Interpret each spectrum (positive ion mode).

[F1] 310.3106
LARGE (above 25% of base peak):
43.0541 [C3H7+]	55.0163	69.0699 [C5H9+]	71.0859 [C5H11+]	83.0868	93.0698 [C7H9+]	95.0853 [C7H11+]	97.1009 [C7H13+]	100.0746 [C5H10NO+]	109.1006 [C8H13+]	135.1151	139.1104	237.1111	293.2814
Identity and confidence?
Ion formula C20H40NO+; adduct and structure open. Confidence 0.99. Retention time: 104.5 min.

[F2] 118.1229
LARGE (above 25% of base peak):
44.0502 [C2H6N+ (C4H10O lost)]	45.0343 [C2H5O+ (C4H11N lost)]	59.0730	72.0809 [C4H10N+ (C2H6O lost)]	74.0966 [C4H12N+ (C2H4O lost)]	100.1115 [C6H14N+ (H2O lost)]	118.1225 [C6H16NO+ (precursor)]
SMALL (below 25%):
46.0660 [C2H8N+ (C4H8O lost)]	58.0659 [C3H8N+ (C3H8O lost)]	90.0913
What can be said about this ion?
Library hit: N,N-Diethylethanolamine; C6H15NO; [M+H]+; N(CC)(CC)CCO. Retention time: 104.4 min.

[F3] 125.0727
LARGE (above 25% of base peak):
42.0343 [C2H4N+ (C4H5NO lost)]	84.0443 [C4H6NO+ (C2H3N lost)]	125.0705 [C6H9N2O+ (precursor)]
SMALL (below 25%):
41.0376	43.0167	44.0131 [CH2NO+ (C5H7N lost)]	55.0540 [C4H7+ (C2H2N2O lost)]	55.0628	57.0689 [C4H9+ (C2N2O lost)]	68.0137 [C3H2NO+ (C3H7N lost)]	69.0691 [C5H9+ (CN2O lost)]	81.0605	97.0756 [C5H9N2+ (CO lost)]	109.0714
Identity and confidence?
Ion formula C6H9N2O+; adduct and structure open. Confidence 0.91. Retention time: 104.5 min.

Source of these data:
Source: Homo sapiens
Instrument: 6545 Q-TOF LC/MS
Run details: dose: 8 uL injection
Dataset: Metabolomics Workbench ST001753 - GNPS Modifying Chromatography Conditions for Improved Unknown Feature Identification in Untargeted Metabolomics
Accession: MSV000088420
